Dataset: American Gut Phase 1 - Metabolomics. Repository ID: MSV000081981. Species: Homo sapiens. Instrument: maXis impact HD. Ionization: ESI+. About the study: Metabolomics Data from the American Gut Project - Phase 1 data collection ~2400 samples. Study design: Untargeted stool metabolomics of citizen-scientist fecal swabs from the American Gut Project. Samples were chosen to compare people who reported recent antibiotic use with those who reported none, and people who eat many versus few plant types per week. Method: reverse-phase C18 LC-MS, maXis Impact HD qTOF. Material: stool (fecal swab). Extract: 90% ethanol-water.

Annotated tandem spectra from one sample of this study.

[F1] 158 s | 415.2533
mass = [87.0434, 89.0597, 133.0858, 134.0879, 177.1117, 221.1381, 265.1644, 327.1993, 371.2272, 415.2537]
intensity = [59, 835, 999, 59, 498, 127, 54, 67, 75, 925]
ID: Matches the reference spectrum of Nonaethylene glycol. Formula C18H38O10, ion [M+H]+, structure OCCOCCOCCOCCOCCOCCOCCOCCOCCO. Class: Organic oxygen compounds / Organooxygen compounds.
Annotated peaks: m/z 87.0434 C4H7O2+ | m/z 89.0597 C4H9O2+ (piece *CCOCCO) | m/z 133.0858 C6H13O3+ (piece *CCOCCOCCO) | m/z 177.1117 C8H17O4+ (piece *CCOCCOCCOCCO) | m/z 221.1381 C10H21O5+ (piece *CCOCCOCCOCCOCCO) | m/z 265.1644 C12H25O6+ (piece *CCOCCOCCOCCOCCOCCO) | m/z 327.1993 C14H31O8+ (piece *OCCOCCOCCOCCOCCOCCOCCO) | m/z 371.2272 C16H35O9+ (C2H4O lost) | m/z 415.2537 C18H39O10+ (precursor)

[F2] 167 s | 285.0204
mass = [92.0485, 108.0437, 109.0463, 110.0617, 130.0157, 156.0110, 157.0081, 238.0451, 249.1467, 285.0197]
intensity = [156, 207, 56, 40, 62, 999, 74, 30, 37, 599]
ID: C10H9ClN4O2S, [M+H]+: Sulfachloropyridazine or an isomer (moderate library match). Nc1ccc(S(=O)(=O)Nc2ccc(Cl)nn2)cc1 Ambiguous: Sulfaclozine (Nc1ccc(S(=O)(=O)Nc2cncc(Cl)n2)cc1) fits too. (Benzenoids > Benzene and substituted derivatives).
Annotated peaks: m/z 92.0485 C6H6N+ | m/z 108.0437 C6H6NO+ | m/z 130.0157 C4H5ClN3+ | m/z 156.0110 C6H6NO2S+ | m/z 285.0197 C10H10ClN4O2S+ (precursor)

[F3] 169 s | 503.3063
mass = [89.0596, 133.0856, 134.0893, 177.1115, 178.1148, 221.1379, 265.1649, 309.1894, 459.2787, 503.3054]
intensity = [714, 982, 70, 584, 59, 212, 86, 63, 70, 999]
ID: undecaethylene glycol, C22H46O12, [M+H]+, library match (level 2). SMILES OCCOCCOCCOCCOCCOCCOCCOCCOCCOCCOCCO. Compound class: Organic oxygen compounds / Organooxygen compounds.
Annotated peaks: m/z 89.0596 C4H9O2+ (piece *CCOCCO) | m/z 133.0856 C6H13O3+ (piece *CCOCCOCCO) | m/z 177.1115 C8H17O4+ (piece *CCOCCOCCOCCO) | m/z 221.1379 C10H21O5+ (piece *CCOCCOCCOCCOCCO) | m/z 265.1649 C12H25O6+ (piece *CCOCCOCCOCCOCCOCCO) | m/z 503.3054 C22H47O12+ (precursor)

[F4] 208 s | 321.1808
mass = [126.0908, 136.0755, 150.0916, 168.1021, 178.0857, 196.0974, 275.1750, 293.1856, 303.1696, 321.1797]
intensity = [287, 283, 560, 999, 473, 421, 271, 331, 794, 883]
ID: The ion is C17H25N2O4+. (p = 1.00).
Annotated peaks: m/z 126.0908 C7H12NO+ | m/z 136.0755 C8H10NO+ | m/z 150.0916 C9H12NO+ | m/z 168.1021 C9H14NO2+ | m/z 178.0857 C10H12NO2+ | m/z 196.0974 C10H14NO3+ | m/z 275.1750 C16H23N2O2+ (CH2O2 lost) | m/z 293.1856 C16H25N2O3+ (CO lost) | m/z 303.1696 C17H23N2O3+ (H2O lost) | m/z 321.1797 C17H25N2O4+ (precursor)

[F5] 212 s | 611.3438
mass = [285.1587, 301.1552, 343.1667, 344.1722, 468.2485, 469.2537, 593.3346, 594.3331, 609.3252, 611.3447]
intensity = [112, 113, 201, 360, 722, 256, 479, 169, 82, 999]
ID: C33H47N4O7+; most likely C33H46N4O7 as [M+H]+. No structure assigned. Class: Tetrapyrroles and derivatives. (p = 0.96).
Candidates for C33H46N4O7 [M+H]+, with the chance of each: CCC1C(C=C2NC(Cc3[nH]c(CC4NC(=O)C(C(C)O)=C4C)c(C)c3CCC(=O)O)=C(CCC(=O)O)C2C)NC(=O)C1C: 0.06 | CC=C1C(O)NC(Cc2[nH]c(C=c3[nH]c(=C(O)C4NC(=O)C(C)C4CC)c(C)c3CCC(=O)O)c(CCC(=O)O)c2C)C1C: 0.06 | none of these: 0.88
Annotated peaks: m/z 285.1587 C17H21N2O2+ | m/z 301.1552 C17H21N2O3+ | m/z 344.1722 C19H24N2O4+• | m/z 468.2485 C26H34N3O5+ | m/z 593.3346 C33H45N4O6+ (H2O lost) | m/z 611.3447 C33H47N4O7+ (precursor)

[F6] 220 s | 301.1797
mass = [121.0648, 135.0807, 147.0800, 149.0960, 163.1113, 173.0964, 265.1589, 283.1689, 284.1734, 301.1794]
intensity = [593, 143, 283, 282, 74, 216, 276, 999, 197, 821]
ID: The ion is C19H25O3+. Class: Steroids and steroid derivatives. (p = 1.00).
Annotated peaks: m/z 121.0648 C8H9O+ | m/z 135.0807 C9H11O+ | m/z 147.0800 C10H11O+ | m/z 149.0960 C10H13O+ | m/z 163.1113 C11H15O+ | m/z 173.0964 C12H13O+ | m/z 265.1589 C19H21O+ (2 H2O lost) | m/z 283.1689 C19H23O2+ (H2O lost) | m/z 301.1794 C19H25O3+ (precursor)

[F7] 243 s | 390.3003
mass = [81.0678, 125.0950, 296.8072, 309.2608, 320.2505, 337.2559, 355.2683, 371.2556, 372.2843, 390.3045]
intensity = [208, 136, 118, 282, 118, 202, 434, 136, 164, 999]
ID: No confident match or formula.

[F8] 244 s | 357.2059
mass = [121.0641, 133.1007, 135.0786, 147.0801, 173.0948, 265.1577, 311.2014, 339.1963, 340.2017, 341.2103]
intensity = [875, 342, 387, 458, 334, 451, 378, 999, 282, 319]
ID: The ion is C22H29O4+. Class: Steroids and steroid derivatives. (p = 1.00).
Annotated peaks: m/z 121.0641 C8H9O+ | m/z 133.1007 C10H13+ | m/z 147.0801 C10H11O+ | m/z 173.0948 C12H13O+ | m/z 265.1577 C19H21O+ (C3H8O3 lost) | m/z 311.2014 C21H27O2+ (CH2O2 lost) | m/z 339.1963 C22H27O3+ (H2O lost)

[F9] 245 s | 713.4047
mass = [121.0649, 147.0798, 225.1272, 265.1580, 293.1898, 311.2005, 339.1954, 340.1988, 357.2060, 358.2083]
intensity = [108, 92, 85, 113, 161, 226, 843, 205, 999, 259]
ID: The ion is C44H57O8+. Class: Steroids and steroid derivatives. (p = 0.94).
Annotated peaks: m/z 121.0649 C8H9O+ | m/z 147.0798 C10H11O+ | m/z 225.1272 C16H17O+ | m/z 265.1580 C19H21O+ | m/z 293.1898 C21H25O+ | m/z 311.2005 C21H27O2+ | m/z 339.1954 C22H27O3+ | m/z 357.2060 C22H29O4+

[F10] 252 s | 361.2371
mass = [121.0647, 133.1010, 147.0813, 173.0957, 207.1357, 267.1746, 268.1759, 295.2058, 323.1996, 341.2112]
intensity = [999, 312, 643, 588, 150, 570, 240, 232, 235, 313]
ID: C22H33O4+; most likely C22H32O4 as [M+H]+. No structure assigned. (p = 0.94).
Annotated peaks: m/z 121.0647 C8H9O+ | m/z 133.1010 C10H13+ | m/z 173.0957 C12H13O+ | m/z 267.1746 C19H23O+ (C3H10O3 lost) | m/z 295.2058 C21H27O+ (CH6O3 lost)

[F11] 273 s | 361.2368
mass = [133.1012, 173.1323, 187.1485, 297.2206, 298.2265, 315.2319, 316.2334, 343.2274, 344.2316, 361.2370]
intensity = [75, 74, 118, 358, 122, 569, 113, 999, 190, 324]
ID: The ion is C22H33O4+. (p = 1.00).
Annotated peaks: m/z 133.1012 C10H13+ | m/z 173.1323 C13H17+ | m/z 187.1485 C14H19+ | m/z 297.2206 C21H29O+ (CH2O2 + H2O lost) | m/z 315.2319 C21H31O2+ (CH2O2 lost) | m/z 343.2274 C22H31O3+ (H2O lost) | m/z 361.2370 C22H33O4+ (precursor)

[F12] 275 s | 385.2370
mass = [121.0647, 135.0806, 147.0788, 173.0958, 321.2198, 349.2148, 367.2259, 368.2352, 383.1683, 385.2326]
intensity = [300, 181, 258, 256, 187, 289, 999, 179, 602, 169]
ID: C24H33O4+; most likely C24H32O4 as [M+H]+. No structure assigned. (p = 0.92).
Candidates for C24H32O4 [M+H]+, with the chance of each: CC(CCC(=O)O)C1CCC2C3CCC4=CC(=O)C=CC4(C)C3CC(=O)C12C: 0.29 | CC12C=CC(=O)C=C1CCC1C2CCC2(C)C1C1CCC1C2(O)CCC(=O)O: 0.07 | none of these: 0.64
Annotated peaks: m/z 121.0647 C8H9O+ | m/z 135.0806 C9H11O+ | m/z 173.0958 C12H13O+ | m/z 321.2198 C23H29O+ (CH2O2 + H2O lost) | m/z 349.2148 C24H29O2+ (2 H2O lost) | m/z 367.2259 C24H31O3+ (H2O lost) | m/z 368.2352 C24H32O3+• | m/z 385.2326 C24H33O4+ (precursor)

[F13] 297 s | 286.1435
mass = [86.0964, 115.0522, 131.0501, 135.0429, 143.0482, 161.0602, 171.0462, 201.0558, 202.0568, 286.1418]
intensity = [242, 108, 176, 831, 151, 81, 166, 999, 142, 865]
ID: C17H19NO3, [M+H]+: Piperine or an isomer (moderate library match). O=C(C=CC=Cc1ccc2c(c1)OCO2)N1CCCCC1. Compound class: Alkaloids and derivatives.
Annotated peaks: m/z 86.0964 C5H12N+ | m/z 135.0429 C8H7O2+ | m/z 143.0482 C10H7O+ | m/z 286.1418 C17H20NO3+ (precursor)

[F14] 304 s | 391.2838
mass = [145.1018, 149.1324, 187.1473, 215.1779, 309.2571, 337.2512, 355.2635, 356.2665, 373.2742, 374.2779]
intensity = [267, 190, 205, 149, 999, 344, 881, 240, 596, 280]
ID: Tentative: 12-Ketolithocholic acid (C24H38O4, [M+H]+), CC(CCC(=O)O)C1CCC2C3CCC4CC(O)CCC4(C)C3CC(=O)C12C, or a close isomer. (Lipids and lipid-like molecules > Steroids and steroid derivatives).
Annotated peaks: m/z 145.1018 C11H13+ | m/z 149.1324 C11H17+ | m/z 215.1779 C16H23+ | m/z 309.2571 C23H33+ (CH6O4 lost) | m/z 337.2512 C24H33O+ (3 H2O lost) | m/z 355.2635 C24H35O2+ (2 H2O lost) | m/z 373.2742 C24H37O3+ (H2O lost)

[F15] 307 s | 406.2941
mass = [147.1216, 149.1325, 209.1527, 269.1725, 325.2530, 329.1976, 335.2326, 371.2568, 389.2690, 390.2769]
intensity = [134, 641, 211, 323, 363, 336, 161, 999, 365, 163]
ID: The ion is C24H40NO4+. Class: Steroids and steroid derivatives. (p = 0.98).
Candidates for C24H36O4 [M+NH4]+, with the chance of each: 3,12-Diketocholanic acid, CC(CCC(=O)O)C1CCC2C3CCC4CC(=O)CCC4(C)C3CC(=O)C12C: 0.24 | 3,7-Diketocholanic acid, CC(CCC(=O)O)C1CCC2C3C(=O)CC4CC(=O)CCC4(C)C3CCC12C: 0.08 | 3,6-Diketocholanic acid, CC(CCC(=O)O)C1CCC2C3CC(=O)C4CC(=O)CCC4(C)C3CCC12C: 0.05 | none of these: 0.63
Annotated peaks: m/z 149.1325 C11H17+ | m/z 209.1527 C13H21O2+ | m/z 325.2530 C23H33O+ (CH7NO3 lost) | m/z 371.2568 C24H35O3+ (H2O + NH3 lost) | m/z 389.2690 C24H37O4+ (NH3 lost) | m/z 390.2769 C24H38O4+•

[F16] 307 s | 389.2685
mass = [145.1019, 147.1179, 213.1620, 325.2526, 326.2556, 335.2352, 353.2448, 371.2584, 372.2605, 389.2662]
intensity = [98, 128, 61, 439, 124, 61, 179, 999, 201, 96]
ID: The ion is C24H37O4+. Class: Steroids and steroid derivatives. (p = 1.00) Possibly an in-source product of F15.
Annotated peaks: m/z 145.1019 C11H13+ | m/z 213.1620 C16H21+ | m/z 325.2526 C23H33O+ (CH2O2 + H2O lost) | m/z 335.2352 C24H31O+ (3 H2O lost) | m/z 353.2448 C24H33O2+ (2 H2O lost) | m/z 371.2584 C24H35O3+ (H2O lost) | m/z 389.2662 C24H37O4+ (precursor)

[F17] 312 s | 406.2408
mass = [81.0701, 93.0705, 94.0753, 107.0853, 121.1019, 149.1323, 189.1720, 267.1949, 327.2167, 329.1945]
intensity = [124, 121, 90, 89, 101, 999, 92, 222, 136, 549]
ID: C19H36NO8+; most likely C19H32O8 as [M+NH4]+. No structure assigned. Class: Carboxylic acids and derivatives. (p = 0.94).
Annotated peaks: m/z 81.0701 C6H9+ | m/z 93.0705 C7H9+ | m/z 107.0853 C8H11+ | m/z 121.1019 C9H13+ | m/z 149.1323 C11H17+ | m/z 267.1949 C16H27O3+ | m/z 327.2167 C18H31O5+ (CH5NO3 lost) | m/z 329.1945 C17H29O6+ (C2H7NO2 lost)

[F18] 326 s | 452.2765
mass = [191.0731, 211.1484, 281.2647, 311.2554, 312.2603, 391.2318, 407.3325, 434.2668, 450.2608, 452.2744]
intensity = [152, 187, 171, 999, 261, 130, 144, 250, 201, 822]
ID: Level 3: LPE 16:1 | C21H42NO7P | [M+H]+.
Annotated peaks: m/z 211.1484 C16H19+ | m/z 434.2668 C21H41NO6P+ (H2O lost) | m/z 452.2744 C21H43NO7P+ (precursor)

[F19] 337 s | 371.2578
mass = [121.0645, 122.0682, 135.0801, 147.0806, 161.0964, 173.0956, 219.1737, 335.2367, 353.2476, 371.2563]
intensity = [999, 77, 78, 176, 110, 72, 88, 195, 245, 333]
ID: The ion is C24H35O3+. Class: Steroids and steroid derivatives. (p = 1.00).
Annotated peaks: m/z 121.0645 C8H9O+ | m/z 135.0801 C9H11O+ | m/z 147.0806 C10H11O+ | m/z 161.0964 C11H13O+ | m/z 173.0956 C12H13O+ | m/z 219.1737 C15H23O+ | m/z 335.2367 C24H31O+ (2 H2O lost) | m/z 353.2476 C24H33O2+ (H2O lost) | m/z 371.2563 C24H35O3+ (precursor)

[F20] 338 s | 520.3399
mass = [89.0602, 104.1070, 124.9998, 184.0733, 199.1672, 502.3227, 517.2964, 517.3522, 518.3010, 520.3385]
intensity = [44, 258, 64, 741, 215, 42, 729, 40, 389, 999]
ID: Fragments are those of a lysophosphatidylcholine. Mass fits LPC 18:2, C26H50NO7P, as [M+H]+.
Annotated peaks: m/z 104.1070 C5H14NO+ | m/z 124.9998 C2H6O4P+ | m/z 184.0733 C5H15NO4P+ | m/z 520.3385 C26H51NO7P+ (precursor)

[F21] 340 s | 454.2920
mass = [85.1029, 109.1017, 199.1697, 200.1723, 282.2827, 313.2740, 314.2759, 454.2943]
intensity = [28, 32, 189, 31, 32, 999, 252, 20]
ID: Level 3: LPE 16:0 | C21H44NO7P | [M+H]+.
Annotated peaks: m/z 199.1697 C12H23O2+ | m/z 313.2740 C19H37O3+ | m/z 454.2943 C21H45NO7P+ (precursor)

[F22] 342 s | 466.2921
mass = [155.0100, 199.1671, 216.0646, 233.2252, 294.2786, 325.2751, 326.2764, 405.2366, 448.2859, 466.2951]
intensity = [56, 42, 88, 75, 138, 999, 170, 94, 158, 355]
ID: Level 3: LPE 17:1 | C22H44NO7P | [M+H]+.
Annotated peaks: m/z 155.0100 C3H8O5P+ | m/z 233.2252 C17H29+ | m/z 294.2786 C19H36NO+ | m/z 325.2751 C20H37O3+ | m/z 466.2951 C22H45NO7P+ (precursor)

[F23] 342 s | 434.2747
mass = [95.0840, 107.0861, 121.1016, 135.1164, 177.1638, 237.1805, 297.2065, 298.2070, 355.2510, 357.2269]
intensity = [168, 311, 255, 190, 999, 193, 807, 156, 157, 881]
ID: C21H40NO8+; most likely C21H36O8 as [M+NH4]+. No structure assigned. Class: Carboxylic acids and derivatives. (p = 0.96).
Candidates for C21H36O8 [M+NH4]+, with the chance of each: [7-acetyloxy-4,4-bis(3-acetyloxypropyl)heptyl] acetate, CC(=O)OCCCC(CCCOC(C)=O)(CCCOC(C)=O)CCCOC(C)=O: 0.07 | [(2S,3S,4R)-2,3,4-triacetyloxytridecyl] acetate, CCCCCCCCCC(OC(C)=O)C(OC(C)=O)C(COC(C)=O)OC(C)=O: 0.05 | none of these: 0.88
Annotated peaks: m/z 107.0861 C8H11+ | m/z 121.1016 C9H13+ | m/z 135.1164 C10H15+ | m/z 177.1638 C13H21+ | m/z 297.2065 C17H29O4+ | m/z 357.2269 C19H33O6+ (C2H7NO2 lost)

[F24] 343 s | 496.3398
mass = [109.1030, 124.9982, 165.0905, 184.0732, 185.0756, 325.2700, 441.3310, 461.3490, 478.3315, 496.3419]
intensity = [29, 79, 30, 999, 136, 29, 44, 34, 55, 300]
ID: The ion is C24H51NO7P+. Class: Glycerophospholipids. (p = 1.00).
Annotated peaks: m/z 184.0732 C5H15NO4P+ | m/z 441.3310 C22H50O6P+ (C2HNO lost) | m/z 496.3419 C24H51NO7P+ (precursor)

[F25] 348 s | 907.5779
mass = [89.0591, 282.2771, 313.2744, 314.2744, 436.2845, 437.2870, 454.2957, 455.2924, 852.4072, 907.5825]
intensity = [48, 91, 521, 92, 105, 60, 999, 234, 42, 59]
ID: The ion is C42H89N2O14P2+. Class: Glycerophospholipids. (p = 1.00).
Annotated peaks: m/z 89.0591 C4H9O2+ | m/z 282.2771 C18H36NO+ | m/z 436.2845 C28H38NO3+ | m/z 454.2957 C28H40NO4+ | m/z 907.5825 C42H89N2O14P2+ (precursor)

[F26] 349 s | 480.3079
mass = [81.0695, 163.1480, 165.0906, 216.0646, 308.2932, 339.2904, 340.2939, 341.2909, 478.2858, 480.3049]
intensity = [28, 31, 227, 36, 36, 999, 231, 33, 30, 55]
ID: Level 3: LPE 18:1 | C23H46NO7P | [M+H]+. The chain is known only by its carbons and double bonds.
Annotated peaks: m/z 165.0906 C10H13O2+ | m/z 339.2904 C21H39O3+ | m/z 480.3049 C23H47NO7P+ (precursor)

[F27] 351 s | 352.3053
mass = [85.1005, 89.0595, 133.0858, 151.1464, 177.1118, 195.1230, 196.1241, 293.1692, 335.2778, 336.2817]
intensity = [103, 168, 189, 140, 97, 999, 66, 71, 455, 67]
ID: C18H42NO5+; most likely C18H38O5 as [M+NH4]+. No structure assigned. Class: Organooxygen compounds. (p = 0.96).
Candidates for C18H38O5 [M+NH4]+, with the chance of each: 2-[2-[2-(2-decoxyethoxy)ethoxy]ethoxy]ethanol, CCCCCCCCCCOCCOCCOCCOCCO: 0.49 | 2-[2-[2-[2-(2-methylnonoxy)ethoxy]ethoxy]ethoxy]ethanol, CCCCCCCC(C)COCCOCCOCCOCCO: 0.06 | 2-[2-[2-[2-(8-methylnonoxy)ethoxy]ethoxy]ethoxy]ethanol, CC(C)CCCCCCCOCCOCCOCCOCCO: 0.06 | 2-[2-[2-[2-(2-propylheptoxy)ethoxy]ethoxy]ethoxy]ethanol, CCCCCC(CCC)COCCOCCOCCOCCO: 0.04 | none of these: 0.35
Annotated peaks: m/z 85.1005 C6H13+ | m/z 195.1230 C8H19O5+ | m/z 335.2778 C18H39O5+ (NH3 lost)

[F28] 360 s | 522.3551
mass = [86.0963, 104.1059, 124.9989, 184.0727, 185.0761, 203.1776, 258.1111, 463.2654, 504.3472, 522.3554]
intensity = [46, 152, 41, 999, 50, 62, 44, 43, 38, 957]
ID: Fragments are those of a lysophosphatidylcholine. Mass fits LPC 18:1, C26H52NO7P, as [M+H]+. The chain is known only by its carbons and double bonds.
Annotated peaks: m/z 86.0963 C5H12N+ | m/z 104.1059 C5H14NO+ | m/z 124.9989 C2H6O4P+ | m/z 184.0727 C5H15NO4P+ | m/z 522.3554 C26H53NO7P+ (precursor)

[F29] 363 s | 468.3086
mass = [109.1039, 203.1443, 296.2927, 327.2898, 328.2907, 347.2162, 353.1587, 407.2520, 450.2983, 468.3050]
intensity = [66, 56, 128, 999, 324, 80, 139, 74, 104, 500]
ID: Lipid: LPE 17:0 (C22H46NO7P, [M+H]+).
Annotated peaks: m/z 296.2927 C19H38NO+ | m/z 327.2898 C20H39O3+ | m/z 450.2983 C22H45NO6P+ (H2O lost) | m/z 468.3050 C22H47NO7P+ (precursor)

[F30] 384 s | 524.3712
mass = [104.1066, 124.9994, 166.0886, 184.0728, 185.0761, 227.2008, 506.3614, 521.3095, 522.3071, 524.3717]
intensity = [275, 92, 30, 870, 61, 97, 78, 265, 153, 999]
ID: Level 3: LPC 18:0 | C26H54NO7P | [M+H]+.
Annotated peaks: m/z 104.1066 C5H14NO+ | m/z 124.9994 C2H6O4P+ | m/z 184.0728 C5H15NO4P+ | m/z 227.2008 C14H27O2+ | m/z 506.3614 C26H53NO6P+ (H2O lost) | m/z 524.3717 C26H55NO7P+ (precursor)

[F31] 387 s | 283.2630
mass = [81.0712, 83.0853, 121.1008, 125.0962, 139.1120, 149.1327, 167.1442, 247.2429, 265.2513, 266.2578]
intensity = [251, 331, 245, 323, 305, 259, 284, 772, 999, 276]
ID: The ion is C18H35O2+. (p = 1.00).
Annotated peaks: m/z 83.0853 C6H11+ | m/z 121.1008 C9H13+ | m/z 125.0962 C8H13O+ | m/z 139.1120 C9H15O+ | m/z 149.1327 C11H17+ | m/z 247.2429 C18H31+ (2 H2O lost) | m/z 265.2513 C18H33O+ (H2O lost)

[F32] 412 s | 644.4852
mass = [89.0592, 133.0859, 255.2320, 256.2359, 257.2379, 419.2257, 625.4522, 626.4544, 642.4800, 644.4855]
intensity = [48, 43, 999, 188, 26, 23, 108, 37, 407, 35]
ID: No confident match or formula.

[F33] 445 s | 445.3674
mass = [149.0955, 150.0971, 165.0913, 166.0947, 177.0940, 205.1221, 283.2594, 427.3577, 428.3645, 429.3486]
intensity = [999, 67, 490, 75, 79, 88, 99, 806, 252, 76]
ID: The ion is C29H49O3+. Class: Prenol lipids. (p = 0.97).
Annotated peaks: m/z 149.0955 C10H13O+ | m/z 165.0913 C10H13O2+ | m/z 205.1221 C13H17O2+ | m/z 427.3577 C29H47O2+ (H2O lost) | m/z 428.3645 C29H48O2+•

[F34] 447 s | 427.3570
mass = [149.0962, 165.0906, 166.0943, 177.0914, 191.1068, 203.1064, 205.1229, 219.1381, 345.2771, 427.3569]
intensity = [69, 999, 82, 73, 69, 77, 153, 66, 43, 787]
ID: The ion is C29H47O2+. Class: Prenol lipids. (p = 0.99) May be an in-source fragment of F33.
Annotated peaks: m/z 149.0962 C10H13O+ | m/z 165.0906 C10H13O2+ | m/z 177.0914 C11H13O2+ | m/z 191.1068 C12H15O2+ | m/z 203.1064 C13H15O2+ | m/z 205.1229 C13H17O2+ | m/z 219.1381 C14H19O2+ | m/z 345.2771 C23H37O2+ (C6H10 lost) | m/z 427.3569 C29H47O2+ (precursor)

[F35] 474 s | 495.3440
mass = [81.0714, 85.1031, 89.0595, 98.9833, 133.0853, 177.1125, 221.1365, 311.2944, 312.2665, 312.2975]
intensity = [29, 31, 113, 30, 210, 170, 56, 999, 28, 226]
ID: The ion is C30H48NaO4+. Another ion of the same compound would help confirm this. (p = 0.96).
Annotated peaks: m/z 311.2944 C20H39O2+

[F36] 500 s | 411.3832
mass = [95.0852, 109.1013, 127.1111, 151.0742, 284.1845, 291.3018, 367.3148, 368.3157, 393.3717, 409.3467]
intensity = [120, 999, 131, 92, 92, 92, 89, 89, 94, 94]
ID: The ion is C26H51O3+. (p = 0.99).
Annotated peaks: m/z 95.0852 C7H11+ | m/z 109.1013 C8H13+ | m/z 127.1111 C8H15O+ | m/z 393.3717 C26H49O2+ (H2O lost)

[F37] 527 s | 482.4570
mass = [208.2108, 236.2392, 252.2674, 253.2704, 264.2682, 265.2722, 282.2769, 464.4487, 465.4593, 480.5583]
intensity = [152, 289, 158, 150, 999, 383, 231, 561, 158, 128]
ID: Level 3: Cer 18:1;O2/12:0 | C30H59NO3 | [M+H]+.
Annotated peaks: m/z 252.2674 C17H34N+ | m/z 264.2682 C18H34N+ | m/z 282.2769 C18H36NO+

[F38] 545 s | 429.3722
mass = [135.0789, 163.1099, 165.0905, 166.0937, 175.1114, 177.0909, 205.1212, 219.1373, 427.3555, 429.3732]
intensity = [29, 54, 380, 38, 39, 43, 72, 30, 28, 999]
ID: The ion is C29H49O2+. Class: Prenol lipids. (p = 0.98).
Annotated peaks: m/z 165.0905 C10H13O2+ | m/z 175.1114 C12H15O+ | m/z 177.0909 C11H13O2+ | m/z 205.1212 C13H17O2+ | m/z 219.1373 C14H19O2+ | m/z 429.3732 C29H49O2+ (precursor)
